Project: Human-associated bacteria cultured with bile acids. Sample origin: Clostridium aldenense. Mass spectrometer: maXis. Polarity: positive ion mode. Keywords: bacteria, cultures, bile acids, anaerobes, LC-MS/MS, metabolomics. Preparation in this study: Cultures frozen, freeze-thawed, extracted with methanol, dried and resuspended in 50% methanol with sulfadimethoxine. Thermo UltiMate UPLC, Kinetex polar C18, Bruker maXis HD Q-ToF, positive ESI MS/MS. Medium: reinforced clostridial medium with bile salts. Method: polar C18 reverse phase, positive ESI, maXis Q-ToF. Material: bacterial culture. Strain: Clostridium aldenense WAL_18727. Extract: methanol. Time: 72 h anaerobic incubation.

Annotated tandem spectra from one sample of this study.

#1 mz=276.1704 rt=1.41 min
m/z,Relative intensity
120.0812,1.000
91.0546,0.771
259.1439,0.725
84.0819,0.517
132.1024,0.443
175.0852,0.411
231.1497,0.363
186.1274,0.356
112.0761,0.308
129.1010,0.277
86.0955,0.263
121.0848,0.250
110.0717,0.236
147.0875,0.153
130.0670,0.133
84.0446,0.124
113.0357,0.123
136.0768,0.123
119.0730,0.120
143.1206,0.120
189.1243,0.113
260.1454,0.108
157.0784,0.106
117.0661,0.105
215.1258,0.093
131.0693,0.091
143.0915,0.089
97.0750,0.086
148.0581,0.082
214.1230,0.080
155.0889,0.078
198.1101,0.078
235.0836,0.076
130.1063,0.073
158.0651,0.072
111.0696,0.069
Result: Composition C15H22N3O2+; not identified further. Class: Carboxylic acids and derivatives. (p = 1.00).
Possible structures for C15H21N3O2 [M+H]+ (probability): 3-(4-aminobutyl)-6-benzylpiperazine-2,5-dione, NCCCCC1NC(=O)C(Cc2ccccc2)NC1=O: 0.41; not listed: 0.59
Peak formulas, by exact mass: m/z 259.1439 C15H19N2O2+; m/z 231.1497 C14H19N2O+; m/z 214.1230 C14H16NO+; m/z 186.1274 C13H16N+; m/z 132.1024 C6H14NO2+; m/z 120.0812 C8H10N+; m/z 119.0730 C8H9N+•; m/z 117.0661 C4H9N2O2+; m/z 112.0761 C6H10NO+; m/z 110.0717 C5H8N3+; m/z 91.0546 C7H7+; m/z 86.0955 C5H12N+; m/z 84.0446 C4H6NO+

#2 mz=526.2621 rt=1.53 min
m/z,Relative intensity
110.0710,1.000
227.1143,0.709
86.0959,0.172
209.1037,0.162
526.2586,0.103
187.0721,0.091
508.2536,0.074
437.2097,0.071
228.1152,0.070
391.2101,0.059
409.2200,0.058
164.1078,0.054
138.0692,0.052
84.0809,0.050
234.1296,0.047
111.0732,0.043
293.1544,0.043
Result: Ion C22H36N7O8+, likely [M+H]+ of C22H35N7O8; structure open. Class: Polypeptides. (p = 0.96).
Possible structures for C22H35N7O8 [M+H]+ (probability): CCC(C)C(NC(=O)CNC(=O)C(N)CCC(=O)O)C(=O)NC(Cc1cnc[nH]1)C(=O)NC(C)C(=O)O (in silico): 0.14; CC(C)CC(NC(=O)CNC(=O)C(N)CCC(=O)O)C(=O)NC(Cc1cnc[nH]1)C(=O)NC(C)C(=O)O: 0.08; not listed: 0.78
Peak formulas, by exact mass: m/z 508.2536 C22H34N7O7+; m/z 409.2200 C18H29N6O5+; m/z 227.1143 C9H15N4O3+; m/z 209.1037 C9H13N4O2+; m/z 164.1078 C10H14NO+; m/z 110.0710 C5H8N3+; m/z 86.0959 C5H12N+; m/z 84.0809 C5H10N+

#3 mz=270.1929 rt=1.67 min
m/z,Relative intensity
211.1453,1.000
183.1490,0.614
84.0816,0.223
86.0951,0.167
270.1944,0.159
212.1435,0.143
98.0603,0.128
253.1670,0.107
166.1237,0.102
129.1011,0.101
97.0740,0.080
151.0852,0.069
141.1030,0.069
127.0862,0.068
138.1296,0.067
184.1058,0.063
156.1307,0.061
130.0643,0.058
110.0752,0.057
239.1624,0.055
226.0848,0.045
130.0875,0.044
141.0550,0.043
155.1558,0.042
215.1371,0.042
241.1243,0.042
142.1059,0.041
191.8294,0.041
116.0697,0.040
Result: Ion C12H24N5O2+, likely [M+H]+ of C12H23N5O2; structure open. Class: Carboxylic acids and derivatives. (p = 0.93).
Possible structures for C12H23N5O2 [M+H]+ (probability): cyclo(L-Leu-Arg), CC(C)CC1NC(=O)C(CCCNC(=N)N)NC1=O: 0.49; CCC(C)C1NC(=O)C(CCCNC(=N)N)NC1=O (in silico): 0.08; not listed: 0.43
Peak formulas, by exact mass: m/z 270.1944 precursor; m/z 253.1670 C12H21N4O2+; m/z 211.1453 C11H19N2O2+; m/z 183.1490 C10H19N2O+; m/z 141.1030 C7H13N2O+; m/z 130.0643 C9H8N+; m/z 127.0862 C6H11N2O+; m/z 116.0697 C5H10NO2+; m/z 98.0603 C5H8NO+; m/z 84.0816 C5H10N+

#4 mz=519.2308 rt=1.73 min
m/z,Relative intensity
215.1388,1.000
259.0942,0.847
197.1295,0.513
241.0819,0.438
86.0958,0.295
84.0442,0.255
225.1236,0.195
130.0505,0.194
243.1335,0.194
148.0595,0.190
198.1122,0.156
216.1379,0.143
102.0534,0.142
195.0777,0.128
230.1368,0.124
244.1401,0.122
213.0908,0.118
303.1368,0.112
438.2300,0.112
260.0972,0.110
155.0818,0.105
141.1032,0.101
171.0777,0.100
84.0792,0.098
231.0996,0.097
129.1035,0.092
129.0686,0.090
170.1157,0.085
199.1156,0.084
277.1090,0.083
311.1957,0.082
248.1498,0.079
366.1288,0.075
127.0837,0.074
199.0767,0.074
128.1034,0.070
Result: Ion C21H35N4O11+, likely [M+H]+ of C21H34N4O11; structure open. Class: Polypeptides. (p = 0.94).
Possible structures for C21H34N4O11 [M+H]+ (probability): CC(C)CC(NC(=O)C(N)CCC(=O)O)C(=O)NC(CCC(=O)O)C(=O)NC(CCC(=O)O)C(=O)O (in silico): 0.09; CCC(C)C(NC(=O)C(N)CCC(=O)O)C(=O)NC(CCC(=O)O)C(=O)NC(CCC(=O)O)C(=O)O (in silico): 0.04; not listed: 0.87
Peak formulas, by exact mass: m/z 311.1957 C16H27N2O4+; m/z 277.1090 C16H13N4O+; m/z 259.0942 C13H13N3O3+•; m/z 248.1498 C11H22NO5+; m/z 243.1335 C11H19N2O4+; m/z 241.0819 C10H13N2O5+; m/z 225.1236 C11H17N2O3+; m/z 216.1379 C14H18NO+; m/z 215.1388 C10H19N2O3+; m/z 213.0908 C14H13O2+; m/z 198.1122 C10H16NO3+; m/z 197.1295 C10H17N2O2+; m/z 155.0818 C7H11N2O2+; m/z 148.0595 C5H10NO4+; m/z 141.1032 C7H13N2O+; m/z 130.0505 C5H8NO3+; m/z 86.0958 C5H12N+; m/z 84.0442 C4H6NO+

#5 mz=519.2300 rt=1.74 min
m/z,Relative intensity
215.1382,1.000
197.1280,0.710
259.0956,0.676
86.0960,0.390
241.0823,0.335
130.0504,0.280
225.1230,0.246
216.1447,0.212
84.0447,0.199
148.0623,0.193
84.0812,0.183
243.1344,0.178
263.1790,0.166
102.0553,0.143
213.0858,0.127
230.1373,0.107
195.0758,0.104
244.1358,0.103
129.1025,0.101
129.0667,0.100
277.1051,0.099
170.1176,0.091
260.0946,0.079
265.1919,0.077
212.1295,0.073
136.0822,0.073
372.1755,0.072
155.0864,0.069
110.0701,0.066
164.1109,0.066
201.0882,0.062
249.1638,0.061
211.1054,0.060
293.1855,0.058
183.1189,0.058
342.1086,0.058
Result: Ion C21H35N4O11+, likely [M+H]+ of C21H34N4O11; structure open. Class: Polypeptides. (p = 0.95).
Possible structures for C21H34N4O11 [M+H]+ (probability): CC(C)CC(NC(=O)C(N)CCC(=O)O)C(=O)NC(CCC(=O)O)C(=O)NC(CCC(=O)O)C(=O)O (in silico): 0.15; not listed: 0.85
Peak formulas, by exact mass: m/z 372.1755 C16H26N3O7+; m/z 293.1855 C16H25N2O3+; m/z 265.1919 C15H25N2O2+; m/z 259.0956 C15H15O4+; m/z 249.1638 C19H21+; m/z 243.1344 C11H19N2O4+; m/z 241.0823 C10H13N2O5+; m/z 225.1230 C11H17N2O3+; m/z 215.1382 C10H19N2O3+; m/z 213.0858 C9H13N2O4+; m/z 197.1280 C10H17N2O2+; m/z 195.0758 C9H11N2O3+; m/z 170.1176 C9H16NO2+; m/z 155.0864 C12H11+; m/z 148.0623 C8H8N2O+•; m/z 130.0504 C5H8NO3+; m/z 129.1025 C6H13N2O+; m/z 129.0667 C5H9N2O2+; m/z 102.0553 C4H8NO2+; m/z 86.0960 C5H12N+; m/z 84.0812 C5H10N+; m/z 84.0447 C4H6NO+

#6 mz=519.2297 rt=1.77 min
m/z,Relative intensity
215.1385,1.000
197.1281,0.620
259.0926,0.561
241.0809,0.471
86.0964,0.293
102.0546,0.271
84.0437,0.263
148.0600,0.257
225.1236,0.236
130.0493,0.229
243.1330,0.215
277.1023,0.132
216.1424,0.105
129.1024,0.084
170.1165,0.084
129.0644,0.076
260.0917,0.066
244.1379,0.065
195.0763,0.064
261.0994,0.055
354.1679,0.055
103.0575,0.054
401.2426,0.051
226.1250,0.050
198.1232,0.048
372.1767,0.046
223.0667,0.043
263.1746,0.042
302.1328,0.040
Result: Ion C21H35N4O11+, likely [M+H]+ of C21H34N4O11; structure open. Class: Polypeptides. (p = 0.95).
Possible structures for C21H34N4O11 [M+H]+ (probability): CC(C)CC(NC(=O)C(N)CCC(=O)O)C(=O)NC(CCC(=O)O)C(=O)NC(CCC(=O)O)C(=O)O (in silico): 0.09; CCC(C)C(NC(=O)C(N)CCC(=O)O)C(=O)NC(CCC(=O)O)C(=O)NC(CCC(=O)O)C(=O)O (in silico): 0.04; not listed: 0.87
Peak formulas, by exact mass: m/z 372.1767 C16H26N3O7+; m/z 302.1328 C12H20N3O6+; m/z 277.1023 C10H17N2O7+; m/z 263.1746 C15H23N2O2+; m/z 260.0917 C14H14NO4+; m/z 259.0926 C10H15N2O6+; m/z 243.1330 C11H19N2O4+; m/z 241.0809 C10H13N2O5+; m/z 225.1236 C11H17N2O3+; m/z 223.0667 C5H11N4O6+; m/z 215.1385 C10H19N2O3+; m/z 198.1232 C9H16N3O2+; m/z 197.1281 C10H17N2O2+; m/z 195.0763 C9H11N2O3+; m/z 148.0600 C5H10NO4+; m/z 130.0493 C5H8NO3+; m/z 129.1024 C6H13N2O+; m/z 102.0546 C4H8NO2+; m/z 86.0964 C5H12N+; m/z 84.0437 C4H6NO+

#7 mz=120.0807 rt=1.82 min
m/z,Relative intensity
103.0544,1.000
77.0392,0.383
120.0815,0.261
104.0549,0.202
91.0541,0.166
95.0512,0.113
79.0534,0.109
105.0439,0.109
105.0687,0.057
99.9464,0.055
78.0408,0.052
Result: Composition C8H10N+; not identified further. May be an in-source fragment. (p = 1.00).
Peak formulas, by exact mass: m/z 120.0815 precursor; m/z 103.0544 C8H7+; m/z 91.0541 C7H7+; m/z 79.0534 C6H7+; m/z 77.0392 C6H5+

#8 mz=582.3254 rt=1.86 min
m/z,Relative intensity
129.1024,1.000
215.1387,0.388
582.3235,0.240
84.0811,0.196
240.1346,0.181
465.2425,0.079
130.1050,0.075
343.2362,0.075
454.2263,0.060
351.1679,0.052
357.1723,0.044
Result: Ion C26H44N7O8+, likely [M+H]+ of C26H43N7O8; structure open. Class: Polypeptides. (p = 0.96).
Peak formulas, by exact mass: m/z 582.3235 precursor; m/z 357.1723 C10H25N6O8+; m/z 240.1346 C11H18N3O3+; m/z 215.1387 C10H19N2O3+; m/z 129.1024 C6H13N2O+; m/z 84.0811 C5H10N+

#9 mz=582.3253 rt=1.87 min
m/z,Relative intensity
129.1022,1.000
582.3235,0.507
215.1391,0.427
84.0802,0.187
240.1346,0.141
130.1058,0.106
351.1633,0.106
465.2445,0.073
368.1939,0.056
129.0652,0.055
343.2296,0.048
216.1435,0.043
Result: Ion C26H44N7O8+, likely [M+H]+ of C26H43N7O8; structure open. Class: Polypeptides. (p = 0.97).
Peak formulas, by exact mass: m/z 582.3235 precursor; m/z 465.2445 C21H33N6O6+; m/z 368.1939 C16H26N5O5+; m/z 351.1633 C11H23N6O7+; m/z 343.2296 C11H31N6O6+; m/z 240.1346 C11H18N3O3+; m/z 215.1391 C10H19N2O3+; m/z 129.1022 C6H13N2O+; m/z 129.0652 C5H9N2O2+; m/z 84.0802 C5H10N+

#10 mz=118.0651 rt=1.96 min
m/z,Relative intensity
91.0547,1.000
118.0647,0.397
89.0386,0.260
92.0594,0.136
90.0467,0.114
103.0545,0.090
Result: Composition C8H8N+; not identified further. (p = 1.00).
Peak formulas, by exact mass: m/z 118.0647 precursor; m/z 91.0547 C7H7+; m/z 90.0467 C7H6+•; m/z 89.0386 C7H5+

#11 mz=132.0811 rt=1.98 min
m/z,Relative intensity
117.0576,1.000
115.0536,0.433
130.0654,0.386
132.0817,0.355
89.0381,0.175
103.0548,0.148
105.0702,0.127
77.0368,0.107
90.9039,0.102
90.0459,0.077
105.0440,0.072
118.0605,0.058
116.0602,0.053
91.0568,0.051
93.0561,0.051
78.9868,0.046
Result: Composition C9H10N+; not identified further. May be an in-source fragment. (p = 1.00).
Peak formulas, by exact mass: m/z 132.0817 precursor; m/z 117.0576 C8H7N+•; m/z 115.0536 C9H7+; m/z 105.0702 C8H9+; m/z 103.0548 C8H7+; m/z 89.0381 C7H5+

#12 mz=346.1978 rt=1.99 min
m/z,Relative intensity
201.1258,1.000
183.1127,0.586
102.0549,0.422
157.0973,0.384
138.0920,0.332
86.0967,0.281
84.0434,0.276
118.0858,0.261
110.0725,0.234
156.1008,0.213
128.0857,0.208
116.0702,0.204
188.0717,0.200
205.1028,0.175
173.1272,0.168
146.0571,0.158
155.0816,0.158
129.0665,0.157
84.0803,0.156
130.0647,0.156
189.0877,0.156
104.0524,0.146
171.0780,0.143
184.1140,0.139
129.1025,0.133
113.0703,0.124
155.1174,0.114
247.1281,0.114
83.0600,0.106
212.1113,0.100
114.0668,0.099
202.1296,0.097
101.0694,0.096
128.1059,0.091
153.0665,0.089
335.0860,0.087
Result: Ion C15H28N3O6+, likely [M+H]+ of C15H27N3O6; structure open. (p = 0.96).
Possible structures for C15H27N3O6 [M+H]+ (probability): Glu-Val-Val, CC(C)C(NC(=O)C(NC(=O)C(N)CCC(=O)O)C(C)C)C(=O)O: 0.10; not listed: 0.90
Peak formulas, by exact mass: m/z 247.1281 C10H19N2O5+; m/z 201.1258 C12H15N3+•; m/z 189.0877 C7H13N2O4+; m/z 183.1127 C9H15N2O2+; m/z 157.0973 C7H13N2O2+; m/z 155.1174 C8H15N2O+; m/z 155.0816 C7H11N2O2+; m/z 153.0665 C7H9N2O2+; m/z 138.0920 C8H12NO+; m/z 130.0647 C9H8N+; m/z 129.1025 C6H13N2O+; m/z 129.0665 C5H9N2O2+; m/z 118.0858 C5H12NO2+; m/z 116.0702 C5H10NO2+; m/z 114.0668 C4H8N3O+; m/z 113.0703 C5H9N2O+; m/z 102.0549 C4H8NO2+; m/z 86.0967 C5H12N+; m/z 84.0803 C5H10N+; m/z 84.0434 C4H6NO+; m/z 83.0600 C4H7N2+

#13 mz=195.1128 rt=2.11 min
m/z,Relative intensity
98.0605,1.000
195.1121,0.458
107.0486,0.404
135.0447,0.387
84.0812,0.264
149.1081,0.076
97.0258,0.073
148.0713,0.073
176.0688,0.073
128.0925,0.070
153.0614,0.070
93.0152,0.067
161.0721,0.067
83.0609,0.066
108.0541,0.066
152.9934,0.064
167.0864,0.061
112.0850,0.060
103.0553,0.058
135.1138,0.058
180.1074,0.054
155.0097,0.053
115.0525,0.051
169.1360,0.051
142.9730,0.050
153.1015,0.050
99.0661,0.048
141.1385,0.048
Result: Composition C10H15N2O2+; not identified further. (p = 1.00).
Peak formulas, by exact mass: m/z 195.1121 precursor; m/z 153.1015 C8H13N2O+; m/z 149.1081 C9H13N2+; m/z 135.0447 C8H7O2+; m/z 107.0486 C7H7O+; m/z 98.0605 C5H8NO+; m/z 84.0812 C5H10N+; m/z 83.0609 C4H7N2+

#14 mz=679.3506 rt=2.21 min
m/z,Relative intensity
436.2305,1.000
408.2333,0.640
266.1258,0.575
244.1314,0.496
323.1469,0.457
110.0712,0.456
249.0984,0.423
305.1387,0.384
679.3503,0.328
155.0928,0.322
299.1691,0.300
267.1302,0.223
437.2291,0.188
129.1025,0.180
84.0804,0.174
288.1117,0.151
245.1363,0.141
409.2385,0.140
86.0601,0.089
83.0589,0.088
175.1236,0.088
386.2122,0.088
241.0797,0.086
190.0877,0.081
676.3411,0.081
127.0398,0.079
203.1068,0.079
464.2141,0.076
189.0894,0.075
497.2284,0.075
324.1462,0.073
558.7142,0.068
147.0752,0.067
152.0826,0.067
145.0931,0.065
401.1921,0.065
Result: Ion C29H47N10O9+, likely [M+H]+ of C29H46N10O9; structure open. Class: Polypeptides. (p = 0.95).
Possible structures for C29H46N10O9 [M+H]+ (probability): CC(C)CC(NC(=O)CNC(=O)C(CCC(N)=O)NC(=O)C(N)Cc1cnc[nH]1)C(=O)N1CCCC1C(=O)NC(CCC(N)=O)C(=O)O: 0.46; CCC(C)C(NC(=O)CNC(=O)C(CCC(N)=O)NC(=O)C(N)Cc1cnc[nH]1)C(=O)N1CCCC1C(=O)NC(CCC(N)=O)C(=O)O (in silico): 0.05; not listed: 0.49
Peak formulas, by exact mass: m/z 679.3503 precursor; m/z 464.2141 C21H30N5O7+; m/z 324.1462 C17H18N5O2+; m/z 266.1258 C11H16N5O3+; m/z 249.0984 C11H13N4O3+; m/z 244.1314 C11H14N7+; m/z 203.1068 C13H15O2+; m/z 175.1236 C11H15N2+; m/z 155.0928 C6H11N4O+; m/z 152.0826 C7H10N3O+; m/z 129.1025 C6H13N2O+; m/z 127.0398 C6H7O3+; m/z 110.0712 C5H8N3+; m/z 86.0601 C4H8NO+; m/z 84.0804 C5H10N+

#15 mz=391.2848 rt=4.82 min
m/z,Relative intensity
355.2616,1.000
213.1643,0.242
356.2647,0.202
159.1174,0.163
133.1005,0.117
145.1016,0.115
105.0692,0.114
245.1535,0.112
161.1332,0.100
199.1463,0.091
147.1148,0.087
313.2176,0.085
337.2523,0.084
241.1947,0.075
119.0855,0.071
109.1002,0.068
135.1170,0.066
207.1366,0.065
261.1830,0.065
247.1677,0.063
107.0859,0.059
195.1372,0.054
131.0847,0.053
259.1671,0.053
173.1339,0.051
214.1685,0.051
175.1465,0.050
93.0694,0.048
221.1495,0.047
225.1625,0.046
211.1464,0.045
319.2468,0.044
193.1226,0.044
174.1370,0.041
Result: [M+H-H2O]+ of cholic acid (C24H40O5); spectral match. CC(CCC(=O)O)C1CCC2C3C(O)CC4CC(O)CCC4(C)C3CC(O)C12C Alternative with the same formula: CC(CCC(=O)O)C1CCC2(O)C3C(O)CC4CC(O)CCC4(C)C3CCC12C. Compound class: Lipids and lipid-like molecules / Steroids and steroid derivatives.
Peak formulas, by exact mass: m/z 355.2616 C24H35O2+; m/z 337.2523 C24H33O+; m/z 245.1535 C16H21O2+; m/z 241.1947 C18H25+; m/z 213.1643 C16H21+; m/z 193.1226 C12H17O2+; m/z 161.1332 C12H17+; m/z 159.1174 C12H15+; m/z 145.1016 C11H13+; m/z 135.1170 C10H15+; m/z 133.1005 C10H13+; m/z 131.0847 C10H11+; m/z 119.0855 C9H11+; m/z 109.1002 C8H13+; m/z 107.0859 C8H11+; m/z 105.0692 C8H9+

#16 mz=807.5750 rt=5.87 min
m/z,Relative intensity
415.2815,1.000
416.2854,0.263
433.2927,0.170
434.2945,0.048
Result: Composition C48H80NaO8+; not identified further. Class: Steroids and steroid derivatives. (p = 1.00).
Peak formulas, by exact mass: m/z 415.2815 C24H40NaO4+

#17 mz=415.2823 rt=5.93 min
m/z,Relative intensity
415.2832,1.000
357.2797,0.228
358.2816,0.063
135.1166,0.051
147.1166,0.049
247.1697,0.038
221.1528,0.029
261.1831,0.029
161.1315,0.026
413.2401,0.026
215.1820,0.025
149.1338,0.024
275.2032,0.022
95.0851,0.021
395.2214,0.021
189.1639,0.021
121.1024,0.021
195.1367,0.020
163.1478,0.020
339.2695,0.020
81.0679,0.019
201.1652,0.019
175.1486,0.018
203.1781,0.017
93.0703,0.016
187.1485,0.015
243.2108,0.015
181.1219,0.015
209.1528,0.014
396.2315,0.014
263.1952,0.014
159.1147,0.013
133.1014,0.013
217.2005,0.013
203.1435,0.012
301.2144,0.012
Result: Formula C24H40O4, ion [M+Na]+. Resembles ChenoDeoxyCholic acid (CC(CCC(=O)O)C1CCC2C3C(O)CC4CC(O)CCC4(C)C3CCC12C) but not peak for peak; possibly an isomer. Could also be Deoxycholic acid (CC(CCC(=O)O)C1CCC2C3CCC4CC(O)CCC4(C)C3CC(O)C12C). Belongs to Lipids and lipid-like molecules > Steroids and steroid derivatives. Possibly an in-source product of 16.
Peak formulas, by exact mass: m/z 415.2832 precursor; m/z 357.2797 C24H37O2+; m/z 261.1831 C15H26NaO2+; m/z 247.1697 C16H23O2+; m/z 243.2108 C18H27+; m/z 221.1528 C14H21O2+; m/z 209.1528 C13H21O2+; m/z 203.1435 C14H19O+; m/z 195.1367 C12H19O2+; m/z 189.1639 C14H21+; m/z 187.1485 C14H19+; m/z 181.1219 C11H17O2+; m/z 175.1486 C13H19+; m/z 163.1478 C12H19+; m/z 161.1315 C12H17+; m/z 147.1166 C11H15+; m/z 135.1166 C10H15+; m/z 133.1014 C10H13+; m/z 95.0851 C7H11+

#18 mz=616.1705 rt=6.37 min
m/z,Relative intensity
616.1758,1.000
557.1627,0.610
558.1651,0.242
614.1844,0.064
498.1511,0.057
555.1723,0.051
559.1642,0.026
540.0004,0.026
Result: Formula only (level 4): C26H27FN7O8P, [M+H]+.
Peak formulas, by exact mass: m/z 616.1758 precursor; m/z 555.1723 C25H28N6O7P+
